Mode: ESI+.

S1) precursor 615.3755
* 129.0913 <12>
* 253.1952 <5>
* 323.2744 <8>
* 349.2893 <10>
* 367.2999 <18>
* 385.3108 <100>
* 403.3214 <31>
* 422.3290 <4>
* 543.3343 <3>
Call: Ion C32H55O11+, likely [M+H]+ of C32H54O11; structure open. Class: Steroids and steroid derivatives. Collision energy 25.
Annotated peaks: 129.0913 C7H13O2+; 253.1952 C19H25+; 323.2744 C24H35+; 385.3108 C26H41O2+; 403.3214 C26H43O3+

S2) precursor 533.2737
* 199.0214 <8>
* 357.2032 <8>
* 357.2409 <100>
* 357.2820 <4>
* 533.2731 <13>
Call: Ion C27H42NaO9+, likely [M+Na]+ of C27H42O9; structure open. Collision energy 25.
Annotated peaks: 199.0214 C6H8NaO6+; 357.2032 C20H30NaO4+ (loss of C7H12O5); 357.2409 C21H34NaO3+ (loss of C6H8O6); 533.2731 C27H42NaO9+ (precursor)
Candidates for C27H42O9 [M+Na]+, with the chance of each: 17alpha-hydroxypregnanolone glucuronide, CC(=O)C1(O)CCC2C3CCC4CC(OC5OC(C(=O)O)C(O)C(O)C5O)CCC4(C)C3CCC21C, p=0.09; CC12CCC(O)CC1CCC1C2CCC2(C)C(C(=O)COC3OC(C(=O)O)C(O)C(O)C3O)CCC12, p=0.05; none of these, p=0.86

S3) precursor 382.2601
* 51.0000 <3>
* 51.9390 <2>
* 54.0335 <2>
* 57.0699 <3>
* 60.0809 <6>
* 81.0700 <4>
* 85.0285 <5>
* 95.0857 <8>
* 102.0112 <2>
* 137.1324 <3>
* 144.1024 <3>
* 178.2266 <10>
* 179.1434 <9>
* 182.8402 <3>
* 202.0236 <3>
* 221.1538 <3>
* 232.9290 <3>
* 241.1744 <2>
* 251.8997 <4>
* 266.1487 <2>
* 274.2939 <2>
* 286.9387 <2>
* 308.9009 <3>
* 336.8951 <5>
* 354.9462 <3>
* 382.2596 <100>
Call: [M+H]+ of CAR 14:3;O, C21H35NO5 (rule-based lipid annotation). Collision energy 25.
Annotated peaks: 54.0335 C3H4N+; 57.0699 C4H9+; 60.0809 C3H10N+; 81.0700 C6H9+; 85.0285 C4H5O2+; 95.0857 C7H11+; 137.1324 C10H17+; 144.1024 C7H14NO2+; 179.1434 C12H19O+; 221.1538 C14H21O2+ (loss of C7H15NO3); 382.2596 C21H36NO5+ (precursor)

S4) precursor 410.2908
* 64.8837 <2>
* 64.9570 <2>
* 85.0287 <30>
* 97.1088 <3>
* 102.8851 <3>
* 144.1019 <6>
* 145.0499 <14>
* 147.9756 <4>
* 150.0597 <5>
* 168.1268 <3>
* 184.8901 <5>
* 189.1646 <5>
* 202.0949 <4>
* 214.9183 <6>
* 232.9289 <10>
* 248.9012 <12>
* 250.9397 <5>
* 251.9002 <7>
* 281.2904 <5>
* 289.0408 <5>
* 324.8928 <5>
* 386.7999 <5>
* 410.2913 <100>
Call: Level 3: CAR 16:3;O | C23H39NO5 | [M+H]+. Collision energy 25.
Annotated peaks: 85.0287 C4H5O2+; 144.1019 C7H14NO2+; 145.0499 C6H9O4+; 189.1646 C14H21+; 410.2913 C23H40NO5+ (precursor)

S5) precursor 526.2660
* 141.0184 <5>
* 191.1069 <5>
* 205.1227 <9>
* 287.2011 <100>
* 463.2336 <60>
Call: Ion C26H40NO10+, likely [M+NH4]+ of C26H36O10; structure open. Class: Prenol lipids. Collision energy 25.
Annotated peaks: 141.0184 C6H5O4+; 191.1069 C12H15O2+; 205.1227 C13H17O2+; 287.2011 C19H27O2+; 463.2336 C25H35O8+ (loss of CH5NO2)

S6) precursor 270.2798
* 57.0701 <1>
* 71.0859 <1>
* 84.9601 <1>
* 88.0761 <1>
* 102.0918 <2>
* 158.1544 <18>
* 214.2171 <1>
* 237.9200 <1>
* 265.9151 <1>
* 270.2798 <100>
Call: Ion C17H36NO+, likely [M+H]+ of C17H35NO; structure open. Collision energy 25.
Annotated peaks: 57.0701 C4H9+; 71.0859 C5H11+ (loss of C12H25NO); 102.0918 C5H12NO+ (loss of C12H24); 158.1544 C9H20NO+ (loss of C8H16); 214.2171 C13H28NO+ (loss of C4H8); 270.2798 C17H36NO+ (precursor)
Candidates for C17H35NO [M+H]+, with the chance of each: N-octylnonanamide, CCCCCCCCNC(=O)CCCCCCCC, p=0.14; N-(2-ethylhexyl)-3,5,5-trimethylhexanamide, CCCCC(CC)CNC(=O)CC(C)CC(C)(C)C, p=0.09; 7-methyl-N-octyloctanamide, CCCCCCCCNC(=O)CCCCCC(C)C, p=0.06; none of these, p=0.71

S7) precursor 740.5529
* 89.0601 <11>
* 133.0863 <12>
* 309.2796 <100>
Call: Ion C38H78NO12+, likely [M+NH4]+ of C38H74O12; structure open. Class: Fatty Acyls. Collision energy 25.
Annotated peaks: 89.0601 C4H9O2+; 133.0863 C6H13O3+; 309.2796 C20H37O2+
Candidates for C38H74O12 [M+NH4]+, with the chance of each: CCCCCCCCC=CCCCCCCCC(=O)OCCOCCOCCOCCOCCOCCOCCOCCOCCOCCO (in silico), p=0.22; none of these, p=0.78

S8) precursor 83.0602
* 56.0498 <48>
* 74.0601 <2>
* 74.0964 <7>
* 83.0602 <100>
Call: Ion C4H7N2+, likely [M+H]+ of C4H6N2; structure open. Collision energy 10.
Annotated peaks: 56.0498 C3H6N+ (loss of HCN); 83.0602 C4H7N2+ (precursor)
Candidates for C4H6N2 [M+H]+, with the chance of each: Fomepizole, Cc1cn[nH]c1, p=0.44; 4-methylimidazole, Cc1cnc[nH]1, p=0.04; none of these, p=0.52

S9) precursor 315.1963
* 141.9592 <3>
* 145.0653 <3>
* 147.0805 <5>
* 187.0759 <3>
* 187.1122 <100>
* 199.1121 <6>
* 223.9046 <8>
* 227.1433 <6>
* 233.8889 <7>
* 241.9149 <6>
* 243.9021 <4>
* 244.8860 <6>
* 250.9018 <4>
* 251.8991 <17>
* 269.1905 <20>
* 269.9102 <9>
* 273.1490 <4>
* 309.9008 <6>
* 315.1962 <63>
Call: Ion C20H27O3+, likely [M+H]+ of C20H26O3; structure open. Class: Prenol lipids. Collision energy 25.
Annotated peaks: 147.0805 C10H11O+ (loss of C10H16O2); 187.1122 C13H15O+ (loss of C7H12O2); 199.1121 C14H15O+ (loss of C6H12O2); 227.1433 C16H19O+ (loss of C4H8O2); 269.1905 C19H25O+ (loss of CH2O2); 315.1962 C20H27O3+ (precursor)
Candidates for C20H26O3 [M+H]+, with the chance of each: CC(C)c1ccc2c(c1)C(=O)CC1C(C)(C(=O)O)CCCC21C, p=0.34; CC(C)c1ccc2c(c1)C(=O)CC1C(C)(OC=O)CCCC21C, p=0.04; none of these, p=0.62

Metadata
Study organism: Homo sapiens
Project: Recurrent unidentified spectra of human urine (consensus spectra)
